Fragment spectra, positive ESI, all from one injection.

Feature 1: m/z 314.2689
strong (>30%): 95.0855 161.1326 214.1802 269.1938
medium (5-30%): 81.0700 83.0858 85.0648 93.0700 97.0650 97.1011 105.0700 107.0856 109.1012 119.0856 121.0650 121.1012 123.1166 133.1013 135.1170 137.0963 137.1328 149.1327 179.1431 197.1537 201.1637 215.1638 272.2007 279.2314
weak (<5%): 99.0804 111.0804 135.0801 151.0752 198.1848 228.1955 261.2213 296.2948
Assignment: The ion is C18H36NO3+. Observed at 10.0 min.
Peak formulas, by exact mass: 279.2314: C18H31O2+ (loss of H2O + NH3) | 261.2213: C18H29O+ (loss of 2 H2O + NH3) | 228.1955: C13H26NO2+ (loss of C5H10O) | 215.1638: C12H23O3+ (loss of C6H13N) | 214.1802: C12H24NO2+ | 201.1637: C15H21+ | 198.1848: C12H24NO+ | 197.1537: C12H21O2+ | 161.1326: C12H17+ | 151.0752: C9H11O2+ | 149.1327: C11H17+ | 137.1328: C10H17+ | 137.0963: C9H13O+ | 135.1170: C10H15+ | 135.0801: C9H11O+ | 133.1013: C10H13+ | 123.1166: C9H15+ | 121.1012: C9H13+ | 121.0650: C8H9O+ | 119.0856: C9H11+ | 111.0804: C7H11O+ | 109.1012: C8H13+ | 107.0856: C8H11+ | 105.0700: C8H9+ | 99.0804: C6H11O+ | 97.1011: C7H13+ | 97.0650: C6H9O+ | 95.0855: C7H11+ | 93.0700: C7H9+ | 85.0648: C5H9O+ | 83.0858: C6H11+ | 81.0700: C6H9+

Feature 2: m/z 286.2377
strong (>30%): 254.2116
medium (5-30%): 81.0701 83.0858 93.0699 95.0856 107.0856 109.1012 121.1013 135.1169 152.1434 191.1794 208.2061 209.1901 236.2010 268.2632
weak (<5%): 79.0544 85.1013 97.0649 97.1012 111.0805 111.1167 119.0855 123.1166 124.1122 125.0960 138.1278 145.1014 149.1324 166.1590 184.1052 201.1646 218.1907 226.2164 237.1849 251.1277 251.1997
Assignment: The ion is C16H32NO3+. Observed at 10.0 min.
Peak formulas, by exact mass: 254.2116: C15H28NO2+ (loss of CH4O) | 236.2010: C15H26NO+ (loss of CH6O2) | 209.1901: C14H25O+ (loss of C2H7NO2) | 208.2061: C14H26N+ (loss of C2H6O3) | 201.1646: C15H21+ (loss of CH11NO3) | 191.1794: C14H23+ (loss of C2H9NO3) | 152.1434: C10H18N+ | 149.1324: C11H17+ | 138.1278: C9H16N+ | 135.1169: C10H15+ | 123.1166: C9H15+ | 121.1013: C9H13+ | 109.1012: C8H13+ | 107.0856: C8H11+ | 97.1012: C7H13+ | 95.0856: C7H11+ | 93.0699: C7H9+ | 83.0858: C6H11+ | 81.0701: C6H9+

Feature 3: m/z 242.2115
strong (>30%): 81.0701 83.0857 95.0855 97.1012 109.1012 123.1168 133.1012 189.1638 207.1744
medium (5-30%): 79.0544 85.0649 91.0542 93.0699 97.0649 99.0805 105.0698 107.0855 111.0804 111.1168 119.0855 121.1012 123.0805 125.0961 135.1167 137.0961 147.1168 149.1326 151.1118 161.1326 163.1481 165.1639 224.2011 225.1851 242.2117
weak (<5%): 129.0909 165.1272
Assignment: The ion is C14H28NO2+. Observed at 9.9 min.
Peak formulas, by exact mass: 242.2117: C14H28NO2+ precursor | 225.1851: C14H25O2+ (loss of NH3) | 224.2011: C14H26NO+ (loss of H2O) | 207.1744: C14H23O+ (loss of H2O + NH3) | 189.1638: C14H21+ (loss of 2 H2O + NH3) | 165.1639: C12H21+ (loss of C2H7NO2) | 165.1272: C11H17O+ (loss of C3H11NO) | 163.1481: C12H19+ (loss of C2H9NO2) | 161.1326: C12H17+ (loss of C2H11NO2) | 149.1326: C11H17+ (loss of C3H11NO2) | 147.1168: C11H15+ (loss of C3H13NO2) | 133.1012: C10H13+ | 129.0909: C7H13O2+ | 125.0961: C8H13O+ | 123.1168: C9H15+ | 123.0805: C8H11O+ | 121.1012: C9H13+ | 119.0855: C9H11+ | 111.1168: C8H15+ | 111.0804: C7H11O+ | 109.1012: C8H13+ | 107.0855: C8H11+ | 105.0698: C8H9+ | 99.0805: C6H11O+ | 97.1012: C7H13+ | 97.0649: C6H9O+ | 95.0855: C7H11+ | 93.0699: C7H9+ | 91.0542: C7H7+ | 85.0649: C5H9O+ | 83.0857: C6H11+ | 81.0701: C6H9+ | 79.0544: C6H7+

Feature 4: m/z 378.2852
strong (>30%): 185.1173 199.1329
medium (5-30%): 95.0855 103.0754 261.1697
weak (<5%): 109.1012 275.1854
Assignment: Ion C19H40NO6+, likely [M+NH4]+ of C19H36O6; structure open. Observed at 10.1 min.
Peak formulas, by exact mass: 261.1697: C13H25O5+ | 199.1329: C11H19O3+ | 185.1173: C10H17O3+ | 103.0754: C5H11O2+ | 95.0855: C7H11+

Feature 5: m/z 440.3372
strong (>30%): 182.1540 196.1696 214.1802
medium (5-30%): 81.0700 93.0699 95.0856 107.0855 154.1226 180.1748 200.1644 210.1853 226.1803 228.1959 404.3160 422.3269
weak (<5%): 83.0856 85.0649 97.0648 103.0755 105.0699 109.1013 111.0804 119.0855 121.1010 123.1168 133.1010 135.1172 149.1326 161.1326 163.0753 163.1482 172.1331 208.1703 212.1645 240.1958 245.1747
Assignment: Best ion formula, uncertain: C25H46NO5+. Observed at 10.1 min.
Peak formulas, by exact mass: 422.3269: C25H44NO4+ (loss of H2O) | 404.3160: C25H42NO3+ (loss of 2 H2O) | 240.1958: C14H26NO2+ | 228.1959: C13H26NO2+ | 226.1803: C13H24NO2+ | 214.1802: C12H24NO2+ | 210.1853: C13H24NO+ | 200.1644: C11H22NO2+ | 196.1696: C12H22NO+ | 182.1540: C11H20NO+ | 180.1748: C12H22N+ | 154.1226: C9H16NO+ | 121.1010: C9H13+ | 107.0855: C8H11+ | 95.0856: C7H11+ | 93.0699: C7H9+ | 81.0700: C6H9+

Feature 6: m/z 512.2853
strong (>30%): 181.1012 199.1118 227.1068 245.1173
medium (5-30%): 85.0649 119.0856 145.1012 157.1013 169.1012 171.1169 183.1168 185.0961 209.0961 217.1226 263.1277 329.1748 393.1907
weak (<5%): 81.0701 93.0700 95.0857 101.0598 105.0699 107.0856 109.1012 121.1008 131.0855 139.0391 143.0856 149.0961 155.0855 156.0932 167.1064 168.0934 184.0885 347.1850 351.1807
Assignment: Ion C26H42NO9+, likely [M+NH4]+ of C26H38O9; structure open. Observed at 10.0 min.
Peak formulas, by exact mass: 393.1907: C21H29O7+ | 263.1277: C15H19O4+ | 245.1173: C15H17O3+ | 227.1068: C15H15O2+ | 217.1226: C14H17O2+ | 209.0961: C15H13O+ | 199.1118: C14H15O+ | 185.0961: C13H13O+ | 183.1168: C14H15+ | 181.1012: C14H13+ | 171.1169: C13H15+ | 169.1012: C13H13+ | 157.1013: C12H13+ | 149.0961: C10H13O+ | 145.1012: C11H13+ | 119.0856: C9H11+ | 107.0856: C8H11+ | 85.0649: C5H9O+

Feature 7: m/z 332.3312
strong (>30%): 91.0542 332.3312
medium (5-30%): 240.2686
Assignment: The ion is C23H42N+. Class: Benzene and substituted derivatives. Observed at 10.1 min.
Peak formulas, by exact mass: 332.3312: C23H42N+ precursor | 240.2686: C16H34N+ (loss of C7H8) | 91.0542: C7H7+

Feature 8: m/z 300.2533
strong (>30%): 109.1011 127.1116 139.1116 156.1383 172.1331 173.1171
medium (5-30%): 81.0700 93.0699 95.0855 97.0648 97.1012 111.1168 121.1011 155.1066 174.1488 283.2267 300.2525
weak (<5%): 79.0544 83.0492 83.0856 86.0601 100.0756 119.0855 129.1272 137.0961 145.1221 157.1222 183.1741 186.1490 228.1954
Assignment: The ion is C17H34NO3+. Observed at 10.1 min.
Peak formulas, by exact mass: 300.2525: C17H34NO3+ precursor | 283.2267: C17H31O3+ (loss of NH3) | 174.1488: C9H20NO2+ | 173.1171: C9H17O3+ | 172.1331: C9H18NO2+ | 156.1383: C9H18NO+ | 155.1066: C9H15O2+ | 139.1116: C9H15O+ | 137.0961: C9H13O+ | 127.1116: C8H15O+ | 121.1011: C9H13+ | 119.0855: C9H11+ | 111.1168: C8H15+ | 109.1011: C8H13+ | 100.0756: C5H10NO+ | 97.1012: C7H13+ | 97.0648: C6H9O+ | 95.0855: C7H11+ | 93.0699: C7H9+ | 81.0700: C6H9+

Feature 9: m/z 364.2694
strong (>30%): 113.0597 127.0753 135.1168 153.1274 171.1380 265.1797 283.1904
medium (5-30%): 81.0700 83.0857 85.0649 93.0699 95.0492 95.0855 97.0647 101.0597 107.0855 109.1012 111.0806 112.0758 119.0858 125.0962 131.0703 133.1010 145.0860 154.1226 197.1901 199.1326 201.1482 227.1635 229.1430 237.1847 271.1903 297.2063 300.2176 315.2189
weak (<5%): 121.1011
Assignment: Ion C18H38NO6+, likely [M+NH4]+ of C18H34O6; structure open. Observed at 9.9 min.
Peak formulas, by exact mass: 300.2176: C16H30NO4+ (loss of C2H8O2) | 297.2063: C17H29O4+ (loss of CH9NO2) | 283.1904: C16H27O4+ (loss of C2H11NO2) | 271.1903: C15H27O4+ (loss of C3H11NO2) | 265.1797: C16H25O3+ (loss of C2H13NO3) | 237.1847: C15H25O2+ | 201.1482: C11H21O3+ | 199.1326: C11H19O3+ | 197.1901: C13H25O+ | 171.1380: C10H19O2+ | 154.1226: C9H16NO+ | 153.1274: C10H17O+ | 145.0860: C7H13O3+ | 135.1168: C10H15+ | 133.1010: C10H13+ | 131.0703: C6H11O3+ | 127.0753: C7H11O2+ | 125.0962: C8H13O+ | 121.1011: C9H13+ | 119.0858: C9H11+ | 113.0597: C6H9O2+ | 111.0806: C7H11O+ | 109.1012: C8H13+ | 107.0855: C8H11+ | 101.0597: C5H9O2+ | 97.0647: C6H9O+ | 95.0855: C7H11+ | 95.0492: C6H7O+ | 93.0699: C7H9+ | 85.0649: C5H9O+ | 83.0857: C6H11+ | 81.0700: C6H9+

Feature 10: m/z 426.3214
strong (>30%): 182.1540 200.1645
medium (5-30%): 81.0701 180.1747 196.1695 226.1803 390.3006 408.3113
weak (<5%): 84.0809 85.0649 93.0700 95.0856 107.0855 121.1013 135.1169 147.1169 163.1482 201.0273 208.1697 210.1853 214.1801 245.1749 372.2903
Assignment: The ion is C24H44NO5+. Observed at 9.9 min.
Peak formulas, by exact mass: 408.3113: C24H42NO4+ (loss of H2O) | 390.3006: C24H40NO3+ (loss of 2 H2O) | 226.1803: C13H24NO2+ | 214.1801: C12H24NO2+ | 200.1645: C11H22NO2+ | 196.1695: C12H22NO+ | 182.1540: C11H20NO+ | 180.1747: C12H22N+ | 95.0856: C7H11+ | 81.0701: C6H9+

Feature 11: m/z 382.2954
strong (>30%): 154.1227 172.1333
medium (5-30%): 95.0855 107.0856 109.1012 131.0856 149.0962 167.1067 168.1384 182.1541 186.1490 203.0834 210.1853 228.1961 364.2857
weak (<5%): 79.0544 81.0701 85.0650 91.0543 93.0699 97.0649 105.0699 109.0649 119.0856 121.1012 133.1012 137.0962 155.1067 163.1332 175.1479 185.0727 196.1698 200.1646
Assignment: The ion is C22H40NO4+. Observed at 9.9 min.
Peak formulas, by exact mass: 364.2857: C22H38NO3+ (loss of H2O) | 228.1961: C13H26NO2+ | 210.1853: C13H24NO+ | 200.1646: C11H22NO2+ | 186.1490: C10H20NO2+ | 182.1541: C11H20NO+ | 172.1333: C9H18NO2+ | 168.1384: C10H18NO+ | 167.1067: C10H15O2+ | 155.1067: C9H15O2+ | 154.1227: C9H16NO+ | 149.0962: C10H13O+ | 131.0856: C10H11+ | 121.1012: C9H13+ | 109.1012: C8H13+ | 107.0856: C8H11+ | 95.0855: C7H11+ | 81.0701: C6H9+

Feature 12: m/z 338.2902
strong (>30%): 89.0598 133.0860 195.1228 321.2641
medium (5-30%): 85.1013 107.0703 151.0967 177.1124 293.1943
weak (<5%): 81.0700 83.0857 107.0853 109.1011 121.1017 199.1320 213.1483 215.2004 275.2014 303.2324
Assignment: Ion C17H40NO5+, likely [M+NH4]+ of C17H36O5; structure open. Observed at 10.1 min.
Peak formulas, by exact mass: 321.2641: C17H37O5+ (loss of NH3) | 195.1228: C8H19O5+ | 151.0967: C6H15O4+ | 107.0703: C4H11O3+ | 85.1013: C6H13+
Ranked candidates for C17H36O5 [M+NH4]+: 2-[2-[2-(2-nonoxyethoxy)ethoxy]ethoxy]ethanol, CCCCCCCCCOCCOCCOCCOCCO (0.34) | 2-[2-[2-[2-(7-methyloctoxy)ethoxy]ethoxy]ethoxy]ethanol, CC(C)CCCCCCOCCOCCOCCOCCO (0.06) | none of these (0.60)

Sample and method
Source given for the study: environmental samples
Mass spectrometer: Q Exactive
Study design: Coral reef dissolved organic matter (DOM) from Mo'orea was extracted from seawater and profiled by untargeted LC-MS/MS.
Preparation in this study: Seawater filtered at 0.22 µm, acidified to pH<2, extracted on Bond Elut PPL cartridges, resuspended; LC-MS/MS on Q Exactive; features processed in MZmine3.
Material: seawater DOM (PPL extract)
Setting: coral reef, Mo'orea
Method: Q Exactive LC-MS/MS, PPL extract
Project: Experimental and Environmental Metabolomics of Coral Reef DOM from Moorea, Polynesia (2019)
